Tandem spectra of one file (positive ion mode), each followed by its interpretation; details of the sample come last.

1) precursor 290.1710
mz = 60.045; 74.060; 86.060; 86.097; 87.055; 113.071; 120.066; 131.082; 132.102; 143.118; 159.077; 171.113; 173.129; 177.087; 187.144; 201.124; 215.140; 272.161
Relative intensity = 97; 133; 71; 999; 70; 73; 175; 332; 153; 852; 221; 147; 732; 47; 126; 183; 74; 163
label = C2H6NO+; C3H8NO+; -; C5H12N+; C3H7N2O+; -; C4H10NO3+; C5H11N2O2+; C6H14NO2+; C7H15N2O+; C6H11N2O3+; C8H15N2O2+; C8H17N2O2+; -; -; C9H17N2O3+; C10H19N2O3+; C12H22N3O4+
Call: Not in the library, but it fragments like Ser-Ile (CCC(C)C(NC(=O)C(N)CO)C(=O)O) offset by +71.0371 = +C3H5NO. 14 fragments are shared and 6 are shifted. So [M+H]+ of C12H23N3O5. Treat the relationship as a lead only. Elutes at 1.0 min.

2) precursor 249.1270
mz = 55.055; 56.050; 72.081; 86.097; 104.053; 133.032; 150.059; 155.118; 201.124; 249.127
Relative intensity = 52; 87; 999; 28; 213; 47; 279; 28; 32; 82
label = C4H7+; C3H6N+; C4H10N+ valine immonium; C5H12N+; C4H10NS+; C5H9O2S+; C5H12NO2S+; C8H15N2O+; C9H17N2O3+; C10H21N2O3S+ (precursor)
Call: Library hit: CSCCC(NC(=O)C(N)C(C)C)C(=O)O; C10H20N2O3S; [M+H]+. No standard was run, so an isomer is possible. Elutes at 1.0 min.

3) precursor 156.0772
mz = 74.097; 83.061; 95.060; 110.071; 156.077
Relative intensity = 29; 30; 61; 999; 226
label = -; -; C5H7N2+; C5H8N3+ histidine immonium; C6H10N3O2+ (precursor)
Call: histidine, NC(Cc1c[nH]cn1)C(=O)O; C6H9N3O2, [M+H]+. No standard was run. Confidence 0.91. Elutes at 0.6 min.
Ranked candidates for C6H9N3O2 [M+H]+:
- histidine, NC(Cc1c[nH]cn1)C(=O)O (0.91)
- not listed (0.09)

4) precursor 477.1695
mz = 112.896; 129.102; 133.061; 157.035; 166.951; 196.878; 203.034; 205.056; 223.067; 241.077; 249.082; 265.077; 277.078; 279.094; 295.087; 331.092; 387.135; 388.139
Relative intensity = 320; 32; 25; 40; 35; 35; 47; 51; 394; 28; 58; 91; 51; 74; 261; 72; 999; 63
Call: Unknown. Elutes at 0.7 min.

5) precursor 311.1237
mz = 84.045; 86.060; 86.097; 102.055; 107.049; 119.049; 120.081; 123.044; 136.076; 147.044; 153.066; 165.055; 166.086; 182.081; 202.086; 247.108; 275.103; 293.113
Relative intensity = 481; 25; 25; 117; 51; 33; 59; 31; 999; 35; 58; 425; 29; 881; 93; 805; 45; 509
label = C4H6NO+; -; -; C4H8NO2+; -; -; -; -; C8H10NO+ tyrosine immonium; -; C7H9N2O2+; C9H9O3+; -; C9H12NO3+; C12H12NO2+; C13H15N2O3+; -; C14H17N2O5+
Call: Putatively alpha-Glutamyl-Tyrosine (C14H18N2O6, [M+H]+): NC(CCC(=O)O)C(O)=NC(Cc1ccc(O)cc1)C(=O)O. Elutes at 1.0 min.

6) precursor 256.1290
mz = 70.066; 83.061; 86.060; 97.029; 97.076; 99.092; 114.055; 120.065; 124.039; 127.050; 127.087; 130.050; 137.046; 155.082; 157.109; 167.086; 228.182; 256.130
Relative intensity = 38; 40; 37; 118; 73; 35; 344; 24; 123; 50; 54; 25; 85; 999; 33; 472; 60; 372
label = -; C4H7N2+; -; C5H5O2+; C5H9N2+; -; C5H8NO2+; -; C6H6NO2+; C5H7N2O2+; C6H11N2O+; -; -; C7H11N2O2+; -; -; -; C11H18N3O4+ (precursor)
Call: Ion formula C11H18N3O4+; adduct and structure open. Confidence 0.96. Elutes at 0.9 min.

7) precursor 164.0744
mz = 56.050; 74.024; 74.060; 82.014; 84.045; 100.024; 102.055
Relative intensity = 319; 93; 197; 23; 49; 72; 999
label = C3H6N+; C2H4NO2+; C3H8NO+; -; C4H6NO+; -; C4H8NO2+
Call: S-methylmethionine, C6H14NO2S, [M]+, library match (level 2). SMILES C(C[S+](C)C)C(N)C(=O)O. Elutes at 0.7 min.

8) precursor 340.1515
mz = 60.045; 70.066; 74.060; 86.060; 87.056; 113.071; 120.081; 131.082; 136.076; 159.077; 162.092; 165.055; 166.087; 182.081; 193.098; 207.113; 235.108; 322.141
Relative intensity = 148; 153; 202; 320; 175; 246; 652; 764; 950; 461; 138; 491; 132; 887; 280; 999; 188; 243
label = C2H6NO+; C4H8N+; C3H8NO+; C4H8NO+; C3H7N2O+; C5H9N2O+; C8H10N+; C5H11N2O2+; C8H10NO+; C6H11N2O3+; C10H12NO+; C9H9O3+; C9H12NO2+; C9H12NO3+; C10H13N2O2+; C11H15N2O2+; C12H15N2O3+; C15H20N3O5+
Call: C15H22N3O6+; most likely C15H21N3O6 as [M+H]+. No structure assigned. Confidence 0.97. Elutes at 1.0 min.
Ranked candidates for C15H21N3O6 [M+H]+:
- Ser-Ala-Tyr, CC(NC(=O)C(N)CO)C(=O)NC(Cc1ccc(O)cc1)C(=O)O (0.15)
- not listed (0.85)

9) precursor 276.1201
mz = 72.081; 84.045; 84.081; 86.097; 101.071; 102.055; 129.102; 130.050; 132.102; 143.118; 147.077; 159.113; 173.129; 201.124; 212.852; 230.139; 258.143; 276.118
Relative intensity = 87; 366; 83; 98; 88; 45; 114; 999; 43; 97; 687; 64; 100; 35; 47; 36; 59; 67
label = C4H10N+; C4H6NO+; C5H10N+; C5H12N+; C4H9N2O+; C4H8NO2+; C6H13N2O+; C5H8NO3+; C6H14NO2+; C7H15N2O+; C5H11N2O3+; C7H15N2O2+; C8H17N2O2+; -; -; -; -; C10H18N3O6+ (precursor)
Call: Ion formula C10H18N3O6+; adduct and structure open. Confidence 1.00. Elutes at 0.8 min.

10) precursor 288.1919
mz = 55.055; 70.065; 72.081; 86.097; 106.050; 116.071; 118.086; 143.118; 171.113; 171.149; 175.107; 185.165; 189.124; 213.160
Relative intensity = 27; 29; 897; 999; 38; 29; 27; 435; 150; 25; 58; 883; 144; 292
label = -; -; C4H10N+; C5H12N+; -; -; -; C7H15N2O+; C8H15N2O2+; -; -; C10H21N2O+; C8H17N2O3+; C11H21N2O2+
Call: C13H26N3O4+; most likely C13H25N3O4 as [M+H]+. No structure assigned. Confidence 0.98. Elutes at 1.1 min.
Ranked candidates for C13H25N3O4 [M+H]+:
- Ile-Val-Gly, CCC(C)C(N)C(=O)NC(C(=O)NCC(=O)O)C(C)C (0.43)
- Val-Ile-Gly, CCC(C)C(NC(=O)C(N)C(C)C)C(=O)NCC(=O)O (0.04)
- not listed (0.53)

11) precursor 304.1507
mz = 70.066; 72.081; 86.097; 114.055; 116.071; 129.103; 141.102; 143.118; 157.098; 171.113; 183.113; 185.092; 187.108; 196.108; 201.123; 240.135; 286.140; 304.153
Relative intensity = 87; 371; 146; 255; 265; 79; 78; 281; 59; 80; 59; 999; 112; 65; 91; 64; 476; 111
label = C4H8N+; C4H10N+; C5H12N+; C5H8NO2+; C5H10NO2+; C6H13N2O+; C7H13N2O+; C7H15N2O+; C7H13N2O2+; C8H15N2O2+; C9H15N2O2+; C8H13N2O3+; C8H15N2O3+; C9H14N3O2+; C9H17N2O3+; C11H18N3O3+; C12H20N3O5+; C12H22N3O6+ (precursor)
Call: C12H22N3O6+; most likely C12H21N3O6 as [M+H]+. No structure assigned. Confidence 0.95. Elutes at 0.8 min.
Ranked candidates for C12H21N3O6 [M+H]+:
- Nicotianamine, NC(CCNC(CCN1CCC1C(=O)O)C(=O)O)C(=O)O (0.48)
- not listed (0.52)

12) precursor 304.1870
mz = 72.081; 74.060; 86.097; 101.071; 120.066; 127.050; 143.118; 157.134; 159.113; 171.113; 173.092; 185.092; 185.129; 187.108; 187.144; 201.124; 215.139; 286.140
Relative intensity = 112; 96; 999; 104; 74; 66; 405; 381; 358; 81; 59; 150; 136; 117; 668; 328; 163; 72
label = C4H10N+; C3H8NO+; C5H12N+; C4H9N2O+; C4H10NO3+; C5H7N2O2+; C7H15N2O+; C8H17N2O+; C7H15N2O2+; C8H15N2O2+; C7H13N2O3+; C8H13N2O3+; C9H17N2O2+; C8H15N2O3+; C9H19N2O2+; C9H17N2O3+; C10H19N2O3+; -
Call: C13H26N3O5+; most likely C13H25N3O5 as [M+H]+. No structure assigned. Confidence 0.95. Elutes at 1.0 min.
Ranked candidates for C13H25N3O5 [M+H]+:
- Leu-Ala-Thr, CC(C)CC(N)C(=O)NC(C)C(=O)NC(C(=O)O)C(C)O (0.11)
- not listed (0.89)

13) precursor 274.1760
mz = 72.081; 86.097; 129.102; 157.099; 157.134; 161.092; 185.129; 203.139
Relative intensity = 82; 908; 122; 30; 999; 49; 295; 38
label = C4H10N+; C5H12N+; C6H13N2O+; -; C8H17N2O+; C6H13N2O3+; C9H17N2O2+; -
Call: C12H24N3O4+; most likely C12H23N3O4 as [M+H]+. No structure assigned. Confidence 0.98. Elutes at 1.0 min.
Ranked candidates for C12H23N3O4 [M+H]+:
- Ile-Ala-Ala, CCC(C)C(N)C(=O)NC(C)C(=O)NC(C)C(=O)O (0.15)
- Leu-Ala-Ala, CC(C)CC(N)C(=O)NC(C)C(=O)NC(C)C(=O)O (0.11)
- not listed (0.74)

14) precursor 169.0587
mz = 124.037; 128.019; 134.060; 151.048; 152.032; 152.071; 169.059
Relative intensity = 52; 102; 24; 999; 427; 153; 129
label = C4H7NNaO2+; -; -; C5H8N2NaO2+; C5H7NNaO3+; -; C5H10N2NaO3+ (precursor)
Call: Glutamine, NC(=O)CCC(N)C(=O)O; C5H10N2O3, [M+Na]+. No standard was run. Confidence 0.92. Elutes at 0.6 min.
Ranked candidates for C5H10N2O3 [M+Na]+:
- Glutamine, NC(=O)CCC(N)C(=O)O (0.92)
- not listed (0.08)

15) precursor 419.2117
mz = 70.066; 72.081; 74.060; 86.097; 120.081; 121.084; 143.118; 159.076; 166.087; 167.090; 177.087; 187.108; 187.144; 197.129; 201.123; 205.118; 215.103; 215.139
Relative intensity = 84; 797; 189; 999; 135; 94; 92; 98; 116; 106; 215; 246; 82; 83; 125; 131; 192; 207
label = C4H8N+; C4H10N+; C3H8NO+; C5H12N+; C8H10N+; -; C7H15N2O+; C6H11N2O3+; C9H12NO2+; -; C6H13N2O4+; C8H15N2O3+; C9H19N2O2+; C10H17N2O2+; C9H17N2O3+; C8H17N2O4+; C9H15N2O4+; C10H19N2O3+
Call: C17H31N4O8+; most likely C17H30N4O8 as [M+H]+. No structure assigned. Confidence 0.93. Elutes at 1.0 min.

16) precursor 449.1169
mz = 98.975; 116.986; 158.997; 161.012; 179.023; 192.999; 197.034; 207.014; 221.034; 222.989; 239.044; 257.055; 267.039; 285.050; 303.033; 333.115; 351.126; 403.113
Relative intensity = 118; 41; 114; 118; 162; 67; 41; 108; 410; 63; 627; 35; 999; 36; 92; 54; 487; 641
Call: Not annotated. Elutes at 0.7 min.

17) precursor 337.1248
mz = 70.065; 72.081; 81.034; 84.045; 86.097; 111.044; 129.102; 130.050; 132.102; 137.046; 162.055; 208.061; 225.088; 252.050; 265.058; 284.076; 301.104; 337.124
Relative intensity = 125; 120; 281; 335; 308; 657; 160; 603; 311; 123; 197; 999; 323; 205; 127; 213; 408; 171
label = C4H8N+; C4H10N+; C5H5O+; C4H6NO+; C5H12N+; C6H7O2+; C6H13N2O+; C5H8NO3+; C6H14NO2+; -; C9H8NO2+; C10H10NO4+; C10H13N2O4+; C11H10NO6+; C12H11NO6+•; C12H14NO7+; C12H17N2O7+; C12H21N2O9+ (precursor)
Call: C12H21N2O9+; most likely C12H20N2O9 as [M+H]+. No structure assigned. Confidence 0.94. Elutes at 0.8 min.

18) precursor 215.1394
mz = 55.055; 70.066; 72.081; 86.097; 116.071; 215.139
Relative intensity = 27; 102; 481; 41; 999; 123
label = C4H7+; C4H8N+ pyrrolinium (proline/pyrrolidine immonium); C4H10N+ valine immonium; C5H12N+; C5H10NO2+; C10H19N2O3+ (precursor)
Call: Level 2: Valylproline | C10H18N2O3 | [M+H]+ | CC(C)C(N)C(=O)N1CCCC1C(=O)O A positional isomer or stereoisomer could give the same spectrum. Co-elutes with scan 12, which gives this ion as a fragment: possibly formed in the source. Elutes at 1.0 min.

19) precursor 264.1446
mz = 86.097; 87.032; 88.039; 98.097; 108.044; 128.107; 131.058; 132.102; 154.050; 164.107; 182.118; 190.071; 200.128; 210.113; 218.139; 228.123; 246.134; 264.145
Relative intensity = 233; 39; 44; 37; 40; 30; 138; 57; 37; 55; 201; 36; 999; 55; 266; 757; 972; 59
label = C5H12N+; -; C3H6NO2+; C6H12N+; -; C7H14NO+; -; C6H14NO2+; -; C10H14NO+; C10H16NO2+; C7H12NO5+; C10H18NO3+; C11H16NO3+; C10H20NO4+; C11H18NO4+; C11H20NO5+; C11H22NO6+ (precursor)
Call: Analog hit: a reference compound | CC(C)CC(NC(C=O)C(O)C(O)C(O)CO)C(=O)O | [M+H]+ | delta -30.0106 | -CH2O. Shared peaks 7, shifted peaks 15. That gives C11H21NO6 ([M+H]+). Treat the relationship as a lead only. Elutes at 0.9 min.

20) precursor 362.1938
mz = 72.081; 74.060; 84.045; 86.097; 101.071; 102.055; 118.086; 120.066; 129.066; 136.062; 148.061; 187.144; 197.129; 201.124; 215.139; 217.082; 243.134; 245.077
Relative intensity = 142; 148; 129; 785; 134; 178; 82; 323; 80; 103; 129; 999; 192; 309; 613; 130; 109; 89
label = C4H10N+; C3H8NO+; C4H6NO+; C5H12N+; C4H9N2O+; C4H8NO2+; C5H12NO2+; C4H10NO3+; C5H9N2O2+; -; C5H10NO4+; C9H19N2O2+; C10H17N2O2+; C9H17N2O3+; C10H19N2O3+; C8H13N2O5+; C11H19N2O4+; C9H13N2O6+
Call: C15H28N3O7+; most likely C15H27N3O7 as [M+H]+. No structure assigned. Confidence 0.98. Elutes at 1.0 min.
Ranked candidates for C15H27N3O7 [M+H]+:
- Leu-Thr-Glu, CC(C)CC(N)C(=O)NC(C(=O)NC(CCC(=O)O)C(=O)O)C(C)O (0.12)
- Ile-Thr-Glu, CCC(C)C(N)C(=O)NC(C(=O)NC(CCC(=O)O)C(=O)O)C(C)O (0.09)
- not listed (0.79)

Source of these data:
Acquired on: Q Exactive
Study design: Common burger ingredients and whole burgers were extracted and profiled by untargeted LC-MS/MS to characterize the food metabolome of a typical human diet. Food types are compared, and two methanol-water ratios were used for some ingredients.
Sample: material: Lettuce; extract: methanol-water 1:1; method: reverse phase C18, positive ESI, Q Exactive
Study: Burger ingredients common human diet
Tags: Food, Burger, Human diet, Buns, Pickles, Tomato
